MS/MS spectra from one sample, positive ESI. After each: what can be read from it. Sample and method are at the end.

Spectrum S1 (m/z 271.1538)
strong (>30%): 81.070 [C6H9+ (loss of C8H14O5)] 107.085 [C8H11+ (loss of C6H12O5)] 109.101 [C8H13+ (loss of C6H10O5)] 123.117 [C9H15+ (loss of C5H8O5)] 133.101 [C10H13+ (loss of C4H10O5)] 151.112 [C10H15O+ (loss of C4H8O4)] 215.128 [C11H19O4+ (loss of C3H4O)] 271.153 [precursor]
medium (5-30%): 55.055 [C4H7+] 57.034 [C3H5O+] 67.055 [C5H7+] 71.049 [C4H7O+] 79.054 [C6H7+ (loss of C8H16O5)] 83.086 [C6H11+ (loss of C8H12O5)] 84.960 85.065 [C5H9O+ (loss of C9H14O4)] 91.054 [C7H7+ (loss of C7H16O5)] 93.070 [C7H9+ (loss of C7H14O5)] 95.086 [C7H11+ (loss of C7H12O5)] 105.070 [C8H9+ (loss of C6H14O5)] 125.096 [C8H13O+ (loss of C6H10O4)] 127.112 [C8H15O+ (loss of C6H8O4)] 137.096 [C9H13O+ (loss of C5H10O4)] 159.080 [C11H11O+ (loss of C3H12O4)] 161.096 [C11H13O+ (loss of C3H10O4)] 179.107 [C11H15O2+ (loss of C3H8O3)] 192.911 197.117 [C11H17O3+ (loss of C3H6O2)]
What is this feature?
Composition C14H23O5+; not identified further. (p = 0.98). Retention 236 s.

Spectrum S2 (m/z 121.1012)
strong (>30%): 79.054 [C6H7+ (loss of C3H6)] 93.070 [C7H9+ (loss of C2H4)] 97.008 121.101 [precursor]
medium (5-30%): 53.039 [C4H5+ (loss of C5H8)] 55.055 [C4H7+ (loss of C5H6)] 78.997 91.054 [C7H7+ (loss of C2H6)] 99.003 103.054 105.070 [C8H9+ (loss of CH4)]
weak (<5%): 55.018 60.987 67.055 [C5H7+ (loss of C4H6)] 84.960 116.966
Best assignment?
Composition C9H13+; not identified further. (p = 1.00). Retention 242 s.

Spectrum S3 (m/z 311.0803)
strong (>30%): 108.044 [C6H6NO+] 156.011 [C6H6NO2S+ (loss of C6H9N3O2)] 156.077 [C6H10N3O2+ (loss of C6H5NO2S)] 311.080 [precursor]
medium (5-30%): 68.050 92.049 [C6H6N+] 155.069 218.023 [C6H8N3O4S+ (loss of C6H7N)] 245.103 [C12H13N4O2+ (loss of H2O2S)]
weak (<5%): 127.050 [C5H7N2O2+ (loss of C7H8N2O2S)] 154.061 [C6H8N3O2+ (loss of C6H7NO2S)] 157.081 173.058 230.080
What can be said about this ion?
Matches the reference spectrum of Sulfadimethoxine. Formula C12H14N4O4S, ion [M+H]+, structure COc1cc(NS(=O)(=O)c2ccc(N)cc2)nc(OC)n1. The isomer Sulfadoxine (COc1ncnc(NS(=O)(=O)c2ccc(N)cc2)c1OC) fits about as well. Retention 216 s.

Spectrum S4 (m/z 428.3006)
strong (>30%): 259.205 276.232 [C18H30NO+ (loss of C5H12O5)] 368.279 [C21H38NO4+ (loss of C2H4O2)] 410.291 [C23H40NO5+ (loss of H2O)]
medium (5-30%): 67.054 [C5H7+] 71.086 [C5H11+] 81.070 [C6H9+] 93.070 [C7H9+] 95.086 [C7H11+] 99.080 [C6H11O+] 105.070 [C8H9+] 107.085 [C8H11+] 147.117 [C11H15+] 151.112 [C10H15O+] 161.133 [C12H17+] 277.214 294.243 [C18H32NO2+ (loss of C5H10O4)] 318.243 [C20H32NO2+ (loss of C3H10O4)] 351.253 [C21H35O4+ (loss of C2H7NO2)] 369.284 392.280 [C23H38NO4+ (loss of 2 H2O)] 411.293 428.304 [precursor]
weak (<5%): 133.101 [C10H13+] 135.117 [C10H15+] 138.128 [C9H16N+] 208.133 258.223
What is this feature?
C23H42NO6+; most likely C23H41NO6 as [M+H]+. No structure assigned. (p = 0.70). Retention 237 s.

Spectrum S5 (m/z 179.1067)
strong (>30%): 56.965 81.034 [C5H5O+ (loss of C6H10O)] 91.054 [C7H7+ (loss of C4H8O2)] 105.070 [C8H9+ (loss of C3H6O2)] 119.049 [C8H7O+ (loss of C3H8O)] 119.086 [C9H11+ (loss of C2H4O2)] 133.101 [C10H13+ (loss of CH2O2)] 155.974 174.985 179.107 [precursor]
medium (5-30%): 58.066 67.054 [C5H7+ (loss of C6H8O2)] 79.054 [C6H7+ (loss of C5H8O2)] 81.070 [C6H9+ (loss of C5H6O2)] 93.070 [C7H9+ (loss of C4H6O2)] 95.049 [C6H7O+ (loss of C5H8O)] 95.086 [C7H11+ (loss of C4H4O2)] 96.938 97.991 102.948 109.065 [C7H9O+ (loss of C4H6O)] 114.948 116.002 134.012 137.096 [C9H13O+ (loss of C2H2O)] 140.951 142.967 161.096 [C11H13O+ (loss of H2O)]
Best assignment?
Composition C11H15O2+; not identified further. (p = 0.99). Retention 240 s.

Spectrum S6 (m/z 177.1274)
strong (>30%): 81.070 [C6H9+ (loss of C6H8O)] 93.070 [C7H9+ (loss of C5H8O)] 159.117 [C12H15+ (loss of H2O)] 177.127 [precursor]
medium (5-30%): 67.055 [C5H7+ (loss of C7H10O)] 79.054 [C6H7+ (loss of C6H10O)] 83.086 [C6H11+ (loss of C6H6O)] 91.054 [C7H7+ (loss of C5H10O)] 95.049 [C6H7O+ (loss of C6H10)] 95.086 [C7H11+ (loss of C5H6O)] 97.065 [C6H9O+ (loss of C6H8)] 105.070 [C8H9+ (loss of C4H8O)] 107.086 [C8H11+ (loss of C4H6O)] 117.070 [C9H9+ (loss of C3H8O)] 131.086 [C10H11+ (loss of C2H6O)] 133.101 [C10H13+ (loss of C2H4O)] 149.133 [C11H17+ (loss of CO)]
weak (<5%): 69.070 [C5H9+ (loss of C7H8O)] 94.073 99.080 [C6H11O+ (loss of C6H6)] 107.049 [C7H7O+ (loss of C5H10)] 109.065 [C7H9O+ (loss of C5H8)] 119.049 [C8H7O+ (loss of C4H10)] 121.101 [C9H13+ (loss of C3H4O)] 135.081 [C9H11O+ (loss of C3H6)] 135.117 [C10H15+ (loss of C2H2O)] 149.096 [C10H13O+ (loss of C2H4)] 160.120
What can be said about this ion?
Composition C12H17O+; not identified further. (p = 1.00). Retention 249 s.

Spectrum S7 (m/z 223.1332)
strong (>30%): 95.049 [C6H7O+ (loss of C7H12O2)] 223.133 [precursor]
medium (5-30%): 93.070 [C7H9+ (loss of C6H10O3)] 123.080 [C8H11O+ (loss of C5H8O2)] 131.085 [C10H11+ (loss of C3H8O3)] 149.096 [C10H13O+ (loss of C3H6O2)] 155.974 176.981 199.997 205.124
weak (<5%): 56.965 67.054 [C5H7+ (loss of C8H12O3)] 81.070 [C6H9+ (loss of C7H10O3)] 82.952 95.086 [C7H11+ (loss of C6H8O3)] 107.050 [C7H7O+ (loss of C6H12O2)] 107.086 [C8H11+ (loss of C5H8O3)] 117.069 [C9H9+ (loss of C4H10O3)] 126.927 177.225
Annotation?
Composition C13H19O3+; not identified further. (p = 0.91). Retention 241 s.
Chance of each structure for C13H18O3 [M+H]+: 8-(5-oxocyclopenten-1-yl)oct-6-enoic acid, O=C(O)CCCCC=CCC1=CCCC1=O: 0.09 | 2-(cyclohexen-1-ylmethyl)-6-(hydroxymethyl)-2H-pyran-5-one, O=C1C=CC(CC2=CCCCC2)OC1CO: 0.09 | not listed: 0.82

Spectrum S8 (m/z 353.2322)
strong (>30%): 55.055 [C4H7+] 83.049 [C5H7O+] 101.060 [C5H9O2+] 111.044 [C6H7O2+] 129.055 [C6H9O3+]
medium (5-30%): 67.055 [C5H7+] 69.070 [C5H9+] 71.086 [C5H11+] 79.054 [C6H7+] 91.054 [C7H7+] 93.070 [C7H9+] 95.085 [C7H11+] 99.080 [C6H11O+] 117.070 [C9H9+] 119.086 [C9H11+] 121.065 [C8H9O+] 131.086 [C10H11+] 133.101 [C10H13+] 147.065 [C6H11O4+] 157.101 [C12H13+ (loss of C8H20O5)] 173.132 [C13H17+ (loss of C7H16O5)] 181.086 [C10H13O3+ (loss of C10H20O2)] 185.096 [C13H13O+ (loss of C7H20O4)] 189.164 [C14H21+ (loss of C6H12O5)] 191.143 [C13H19O+ (loss of C7H14O4)] 299.200 [C20H27O2+ (loss of 3 H2O)] 317.211 [C20H29O3+ (loss of 2 H2O)] 353.228
What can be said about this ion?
Composition C20H33O5+; not identified further. (p = 1.00). Retention 232 s.

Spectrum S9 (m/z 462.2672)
strong (>30%): 126.022 [C2H8NO3S+] 161.133 [C12H17+] 337.253 [C24H33O+ (loss of C2H7NO3S)] 462.273
medium (5-30%): 81.070 [C6H9+] 105.070 [C8H9+] 107.085 [C8H11+] 119.086 [C9H11+] 121.101 [C9H13+] 133.101 [C10H13+] 145.101 [C11H13+] 147.117 [C11H15+] 159.116 [C12H15+] 163.112 [C11H15O+] 173.133 [C13H17+] 175.111 [C12H15O+] 175.148 [C13H19+] 185.133 [C14H17+] 199.149 [C15H19+] 208.064 [C7H14NO4S+] 213.164 [C16H21+] 223.148 [C17H19+] 227.180 [C17H23+] 300.124 [C17H18NO4+ (loss of C9H22S)] 319.242 [C24H31+ (loss of C2H9NO4S)]
weak (<5%): 85.065 [C5H9O+] 227.143 [C16H19O+] 241.160 [C17H21O+]
Which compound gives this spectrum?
Best ion formula, uncertain: C26H40NO4S+. (p = 0.64). Retention 229 s.

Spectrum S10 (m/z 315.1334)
strong (>30%): 241.097 [C14H13N2O2+ (loss of C3H6O2)] 255.113 [C15H15N2O2+ (loss of C2H4O2)] 283.108 [C16H15N2O3+ (loss of CH4O)]
medium (5-30%): 213.102 [C13H13N2O+ (loss of C4H6O3)] 226.074 [C13H10N2O2+•] 227.117 [C14H15N2O+ (loss of C3H4O3)] 229.097 [C13H13N2O2+ (loss of C4H6O2)] 240.089 [C14H12N2O2+•] 242.100 269.129 [C16H17N2O2+ (loss of CH2O2)] 315.133 [precursor]
weak (<5%): 55.018 [C3H3O+] 227.081 [C13H11N2O2+ (loss of C4H8O2)] 241.072 254.105 256.116 268.084 284.111
Annotation?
C17H19N2O4+; most likely C17H18N2O4 as [M+H]+. No structure assigned. (p = 0.80). Retention 243 s.

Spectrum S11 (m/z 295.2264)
strong (>30%): 55.018 [C3H3O+] 67.055 [C5H7+] 81.070 [C6H9+] 83.086 [C6H11+] 93.070 [C7H9+] 95.086 [C7H11+] 111.080 [C7H11O+ (loss of C11H20O2)] 121.101 [C9H13+ (loss of C9H18O3)] 133.101 [C10H13+ (loss of C8H18O3)] 165.127 [C11H17O+ (loss of C7H14O2)] 277.216 [C18H29O2+ (loss of H2O)] 295.225 [precursor]
medium (5-30%): 55.055 [C4H7+] 69.070 [C5H9+] 71.086 [C5H11+] 91.054 [C7H7+] 95.049 [C6H7O+] 97.065 [C6H9O+ (loss of C12H22O2)] 99.080 [C6H11O+ (loss of C12H20O2)] 105.070 [C8H9+ (loss of C10H22O3)] 107.086 [C8H11+ (loss of C10H20O3)] 109.101 [C8H13+ (loss of C10H18O3)] 119.086 [C9H11+ (loss of C9H20O3)] 137.096 [C9H13O+ (loss of C9H18O2)] 147.117 [C11H15+ (loss of C7H16O3)] 149.133 [C11H17+ (loss of C7H14O3)] 151.112 [C10H15O+ (loss of C8H16O2)] 175.148 [C13H19+ (loss of C5H12O3)]
Identity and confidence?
Composition C18H31O3+; not identified further. (p = 1.00). Retention 250 s.

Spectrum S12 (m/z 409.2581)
strong (>30%): 71.086 [C5H11+] 99.081 [C6H11O+] 117.070 [C9H9+] 157.102 [C12H13+] 173.118 [C9H17O3+] 183.117 [C14H15+] 185.096 [C13H13O+] 201.128 [C14H17O+] 279.120 299.201 [C20H27O2+ (loss of C3H10O4)]
medium (5-30%): 67.055 [C5H7+] 81.070 [C6H9+] 93.070 [C7H9+] 105.070 [C8H9+] 129.070 [C10H9+] 131.086 [C10H11+] 143.085 [C11H11+] 159.117 [C12H15+] 173.131 203.106 [C13H15O2+] 227.180 [C17H23+ (loss of C6H14O6)] 233.153 [C15H21O2+ (loss of C8H16O4)] 255.175 281.190 [C20H25O+ (loss of C3H12O5)] 317.212 [C20H29O3+ (loss of C3H8O3)] 369.194 373.236 391.249 [C23H35O5+ (loss of H2O)]
Identity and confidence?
Composition C23H37O6+; not identified further. (p = 1.00). Retention 250 s.

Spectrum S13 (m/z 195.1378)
strong (>30%): 67.055 [C5H7+ (loss of C7H12O2)] 79.054 [C6H7+ (loss of C6H12O2)] 81.070 [C6H9+ (loss of C6H10O2)] 93.070 [C7H9+ (loss of C5H10O2)] 95.086 [C7H11+ (loss of C5H8O2)] 107.086 [C8H11+ (loss of C4H8O2)] 113.964 135.044 135.117 [C10H15+ (loss of C2H4O2)] 149.132 [C11H17+ (loss of CH2O2)] 195.138 [precursor]
medium (5-30%): 55.055 [C4H7+ (loss of C8H12O2)] 58.066 69.070 [C5H9+ (loss of C7H10O2)] 81.034 [C5H5O+ (loss of C7H14O)] 83.049 [C5H7O+ (loss of C7H12O)] 83.086 [C6H11+ (loss of C6H8O2)] 91.054 [C7H7+ (loss of C5H12O2)] 97.065 [C6H9O+ (loss of C6H10O)] 105.070 [C8H9+ (loss of C4H10O2)] 117.070 [C9H9+ (loss of C3H10O2)] 121.065 [C8H9O+ (loss of C4H10O)] 121.101 [C9H13+ (loss of C3H6O2)] 131.086 [C10H11+ (loss of C2H8O2)] 131.974 133.101 [C10H13+ (loss of C2H6O2)] 159.117 [C12H15+ (loss of 2 H2O)] 177.128 [C12H17O+ (loss of H2O)]
Best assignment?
Composition C12H19O2+; not identified further. (p = 1.00). Retention 249 s.

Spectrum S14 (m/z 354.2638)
strong (>30%): 276.232 [C18H30NO+ (loss of C2H6O3)] 294.242 [C18H32NO2+ (loss of C2H4O2)] 354.264 [precursor]
medium (5-30%): 60.045 [C2H6NO+] 67.055 [C5H7+] 71.086 [C5H11+] 81.070 [C6H9+] 93.070 [C7H9+] 95.086 [C7H11+] 99.080 [C6H11O+] 107.086 [C8H11+] 109.101 [C8H13+] 133.101 [C10H13+] 135.117 [C10H15+] 149.133 [C11H17+] 259.206 [C18H27O+ (loss of C2H9NO3)] 277.215 295.251 336.253 [C20H34NO3+ (loss of H2O)]
weak (<5%): 55.055 [C4H7+] 69.070 [C5H9+] 79.054 [C6H7+] 83.086 [C6H11+] 105.070 [C8H9+] 121.101 [C9H13+] 125.096 [C8H13O+] 161.133 [C12H17+ (loss of C8H19NO4)] 278.220
Best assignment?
Composition C20H36NO4+; not identified further. (p = 1.00). Retention 249 s.

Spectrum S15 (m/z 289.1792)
strong (>30%): 289.180 [precursor]
medium (5-30%): 55.055 [C4H7+] 57.034 [C3H5O+] 67.054 [C5H7+] 72.063 90.977 95.086 [C7H11+ (loss of C11H14O3)] 107.085 [C8H11+ (loss of C10H14O3)] 121.065 [C8H9O+ (loss of C10H16O2)] 131.085 [C10H11+ (loss of C8H14O3)] 147.080 [C10H11O+ (loss of C8H14O2)] 159.081 [C11H11O+ (loss of C7H14O2)] 161.096 [C11H13O+ (loss of C7H12O2)] 163.075 [C10H11O2+ (loss of C8H14O)] 173.097 [C12H13O+ (loss of C6H12O2)] 177.091 [C11H13O2+ (loss of C7H12O)] 187.149 [C14H19+ (loss of C4H6O3)] 218.011 271.169 [C18H23O2+ (loss of H2O)]
weak (<5%): 73.052
Best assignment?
Composition C18H25O3+; not identified further. (p = 0.98). Retention 242 s.

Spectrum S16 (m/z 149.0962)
strong (>30%): 149.096 [precursor]
medium (5-30%): 79.054 [C6H7+ (loss of C4H6O)] 89.940 91.054 [C7H7+ (loss of C3H6O)] 93.070 [C7H9+ (loss of C3H4O)] 107.086 [C8H11+ (loss of C2H2O)] 107.950 121.029 121.064 [C8H9O+ (loss of C2H4)] 121.101 [C9H13+ (loss of CO)] 122.019 125.961 130.967 131.086 [C10H11+ (loss of H2O)]
weak (<5%): 53.995 55.018 [C3H3O+ (loss of C7H10)] 67.054 [C5H7+ (loss of C5H6O)] 81.033 [C5H5O+ (loss of C5H8)] 99.003 105.070 [C8H9+ (loss of C2H4O)] 107.049 [C7H7O+ (loss of C3H6)]
Which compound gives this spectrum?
Composition C10H13O+; not identified further. (p = 1.00). Retention 214 s.

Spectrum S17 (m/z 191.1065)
strong (>30%): 107.049 [C7H7O+ (loss of C5H8O)] 145.101 [C11H13+ (loss of CH2O2)] 163.112 [C11H15O+ (loss of CO)] 173.096 [C12H13O+ (loss of H2O)] 191.106 [precursor]
medium (5-30%): 67.055 [C5H7+ (loss of C7H8O2)] 79.054 [C6H7+ (loss of C6H8O2)] 91.054 [C7H7+ (loss of C5H8O2)] 93.070 [C7H9+ (loss of C5H6O2)] 95.049 [C6H7O+ (loss of C6H8O)] 97.065 [C6H9O+ (loss of C6H6O)] 105.070 [C8H9+ (loss of C4H6O2)] 107.085 [C8H11+ (loss of C4H4O2)] 117.070 [C9H9+ (loss of C3H6O2)] 121.065 [C8H9O+ (loss of C4H6O)] 121.101 [C9H13+ (loss of C3H2O2)] 129.070 [C10H9+ (loss of C2H6O2)] 131.086 [C10H11+ (loss of C2H4O2)] 145.065 [C10H9O+ (loss of C2H6O)] 155.085 [C12H11+ (loss of 2 H2O)]
weak (<5%): 83.050 [C5H7O+ (loss of C7H8O)] 86.024 100.958 119.086 [C9H11+ (loss of C3H4O2)] 126.141 128.966 133.065 [C9H9O+ (loss of C3H6O)] 167.977
What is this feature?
Composition C12H15O2+; not identified further. (p = 1.00). Retention 244 s.

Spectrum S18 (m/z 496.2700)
strong (>30%): 126.022 [C2H8NO3S+]
medium (5-30%): 99.934 317.227 [C24H29+ (loss of C2H13NO6S)] 335.238 [C24H31O+ (loss of C2H11NO5S)] 353.246 460.251 [C26H38NO4S+ (loss of 2 H2O)]
Identity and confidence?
Composition C26H42NO6S+; not identified further. (p = 0.99). Retention 235 s.

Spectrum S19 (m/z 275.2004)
strong (>30%): 275.200 [precursor]
medium (5-30%): 69.070 [C5H9+] 79.055 [C6H7+ (loss of C12H20O2)] 81.070 [C6H9+ (loss of C12H18O2)] 105.070 [C8H9+ (loss of C10H18O2)] 119.085 [C9H11+ (loss of C9H16O2)] 133.101 [C10H13+ (loss of C8H14O2)] 147.117 [C11H15+ (loss of C7H12O2)] 159.117 [C12H15+ (loss of C6H12O2)] 166.156 171.875 210.950 231.849 257.188
Annotation?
Composition C18H27O2+; not identified further. (p = 1.00). Retention 228 s.

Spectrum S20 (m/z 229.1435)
strong (>30%): 67.055 [C5H7+ (loss of C7H14O4)] 109.101 [C8H13+ (loss of C4H8O4)]
medium (5-30%): 57.034 [C3H5O+ (loss of C9H16O3)] 81.070 [C6H9+ (loss of C6H12O4)] 83.086 [C6H11+ (loss of C6H10O4)] 95.086 [C7H11+ (loss of C5H10O4)] 119.086 [C9H11+ (loss of C3H10O4)] 137.096 [C9H13O+ (loss of C3H8O3)] 155.107 [C9H15O2+ (loss of C3H6O2)] 173.117 [C9H17O3+ (loss of C3H4O)] 229.144 [precursor]
weak (<5%): 59.050 [C3H7O+ (loss of C9H14O3)] 71.049 91.054 [C7H7+ (loss of C5H14O4)] 93.070 110.105 111.081
What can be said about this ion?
C12H21O4+; most likely C12H20O4 as [M+H]+. No structure assigned. (p = 0.96). Retention 247 s.

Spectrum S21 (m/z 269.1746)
strong (>30%): 57.034 [C3H5O+] 67.055 [C5H7+] 79.054 [C6H7+ (loss of C9H18O4)] 81.070 [C6H9+ (loss of C9H16O4)] 93.070 [C7H9+ (loss of C8H16O4)] 107.086 [C8H11+ (loss of C7H14O4)] 149.133 [C11H17+ (loss of C4H8O4)] 159.117 [C12H15+ (loss of C3H10O4)] 269.174 [precursor]
medium (5-30%): 55.055 [C4H7+] 69.070 [C5H9+] 71.050 [C4H7O+ (loss of C11H18O3)] 83.049 [C5H7O+ (loss of C10H18O3)] 83.086 [C6H11+ (loss of C9H14O4)] 91.054 [C7H7+ (loss of C8H18O4)] 95.086 [C7H11+ (loss of C8H14O4)] 97.065 [C6H9O+ (loss of C9H16O3)] 109.101 [C8H13+ (loss of C7H12O4)] 111.080 [C7H11O+ (loss of C8H14O3)] 117.070 [C9H9+ (loss of C6H16O4)] 121.101 [C9H13+ (loss of C6H12O4)] 131.085 [C10H11+ (loss of C5H14O4)] 133.101 [C10H13+ (loss of C5H12O4)] 135.117 [C10H15+ (loss of C5H10O4)] 177.128 [C12H17O+ (loss of C3H8O3)] 195.138 [C12H19O2+ (loss of C3H6O2)]
weak (<5%): 85.065 [C5H9O+ (loss of C10H16O3)] 105.070 [C8H9+ (loss of C7H16O4)]
Annotation?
Composition C15H25O4+; not identified further. (p = 1.00). Retention 245 s.

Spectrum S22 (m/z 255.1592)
strong (>30%): 71.049 [C4H7O+ (loss of C10H16O3)] 85.029 [C4H5O2+ (loss of C10H18O2)]
medium (5-30%): 57.034 [C3H5O+ (loss of C11H18O3)] 67.055 [C5H7+ (loss of C9H16O4)] 79.054 [C6H7+ (loss of C8H16O4)] 81.070 [C6H9+ (loss of C8H14O4)] 84.960 93.070 [C7H9+ (loss of C7H14O4)] 95.085 [C7H11+ (loss of C7H12O4)] 107.086 [C8H11+ (loss of C6H12O4)] 121.101 [C9H13+ (loss of C5H10O4)] 135.117 [C10H15+ (loss of C4H8O4)] 139.112 [C9H15O+ (loss of C5H8O3)] 153.128 [C10H17O+ (loss of C4H6O3)] 158.928 176.938 181.122 [C11H17O2+ (loss of C3H6O2)] 204.933 232.928 250.939 255.157 [precursor]
weak (<5%): 119.085 [C9H11+ (loss of C5H12O4)]
Which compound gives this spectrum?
Composition C14H23O4+; not identified further. (p = 0.96). Retention 219 s.

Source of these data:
Species: Mus musculus
MS platform: Q Exactive
Preparation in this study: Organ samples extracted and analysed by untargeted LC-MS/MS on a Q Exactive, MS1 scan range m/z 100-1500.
Sex: female
Study: ABX 3D Mouse Plates 22-28
Accession: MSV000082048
